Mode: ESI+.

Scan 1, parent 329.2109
81.0705 159 C6H9+
93.0702 139 C7H9+
95.0858 229 C7H11+
107.0859 151 C8H11+
109.1016 125 C8H13+
121.1014 149
149.0961 310 C10H13O+
171.0806 161 C12H11O+
175.1116 165 C12H15O+
187.1117 140 C13H15O+
189.1274 138 C13H17O+
213.1267 141 C15H17O+
227.1430 382 C16H19O+
268.2997 128
269.1896 999 C19H25O+ (loss of C2H4O2)
270.1933 214
271.2041 185
329.2080 401 C21H29O3+ (precursor)
Assignment: Composition C21H29O3+; not identified further. Eluted at 9.2 min.

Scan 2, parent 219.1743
57.0705 225 C4H9+
69.0705 330 C5H9+
81.0704 110 C6H9+
95.0860 101 C7H11+
119.0858 94 C9H11+
121.0649 737 C8H9O+ (loss of C7H14)
135.0804 999 C9H11O+ (loss of C6H12)
136.0838 108
137.0596 125
137.0961 159 C9H13O+ (loss of C6H10)
149.0961 116 C10H13O+ (loss of C5H10)
161.0960 442 C11H13O+ (loss of C4H10)
163.1118 310 C11H15O+ (loss of C4H8)
165.0545 526
175.1117 96 C12H15O+ (loss of C3H8)
175.1480 127 C13H19+ (loss of C2H4O)
179.1065 553
219.1742 894 C15H23O+ (precursor)
Assignment: Composition C15H23O+; not identified further. Eluted at 9.2 min.

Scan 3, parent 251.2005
69.0704 78 C5H9+
81.0704 128 C6H9+
93.0702 59 C7H9+
95.0859 284 C7H11+
107.0858 117 C8H11+
109.1014 253 C8H13+
121.1012 149
123.1168 102 C9H15+
135.1167 138 C10H15+
137.1324 99 C10H17+
189.1636 76 C14H21+ (loss of C2H6O2)
191.1792 999 C14H23+ (loss of C2H4O2)
192.1827 164
197.1322 60
209.1323 127
215.1792 97 C16H23+ (loss of 2 H2O)
233.1897 139 C16H25O+ (loss of H2O)
251.2006 127 C16H27O2+ (precursor)
Assignment: Ion C16H27O2+, likely [M+H]+ of C16H26O2; structure open. Eluted at 9.2 min.
Ranked candidates for C16H26O2 [M+H]+: Sclareolide, CC1(C)CCCC2(C)C1CCC1(C)OC(=O)CC12: 0.38 | CC1CCC2C(C)(C)CCCC23CC(=O)OC13C: 0.04 | CC1CC2C(C)(C)CCCC2(C)C2CC(=O)OC12: 0.04 | CC1CCCC2(C)C1CCC(C)C21CCC(=O)O1: 0.03 | something else: 0.51

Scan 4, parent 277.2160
67.0549 265 C5H7+
69.0705 387 C5H9+
81.0704 528 C6H9+
93.0703 383 C7H9+
95.0859 703 C7H11+
97.0652 362 C6H9O+
107.0858 421 C8H11+
109.1015 567 C8H13+
119.0857 257 C9H11+
121.1013 454
123.1170 292 C9H15+
133.1012 275
135.1169 388 C10H15+
147.1168 268 C11H15+
149.1326 241 C11H17+
191.1793 999 C14H23+ (loss of C4H6O2)
259.2056 245 C18H27O+ (loss of H2O)
277.2147 328 C18H29O2+ (precursor)
Assignment: Composition C18H29O2+; not identified further. Eluted at 9.2 min.

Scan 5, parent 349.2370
74.0970 495
93.0702 140 C7H9+
95.0858 126 C7H11+
107.0857 209 C8H11+
109.1014 157 C8H13+
121.1013 999
133.1012 159
135.1167 488 C10H15+
147.1167 292 C11H15+
159.1167 151 C12H15+
161.1322 114 C12H17+
173.1324 202 C13H17+
197.1322 153
243.2104 890 C18H27+
244.2139 207
253.1947 354 C19H25+ (loss of C2H8O4)
271.2052 394 C19H27O+ (loss of C2H6O3)
333.1117 151
Assignment: Composition C21H33O4+; not identified further. Eluted at 9.2 min.

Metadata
Source given for the study: environmental samples
Acquired on: Q Exactive HF
Preparation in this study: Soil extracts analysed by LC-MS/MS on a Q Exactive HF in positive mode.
Method: positive mode LC-MS/MS, Q Exactive HF
Material: forest soil
Setting: forest
Dataset: Tuebingen Forest Soil Meta-Metabolome
Tags: Soil, Meta-Metabolome
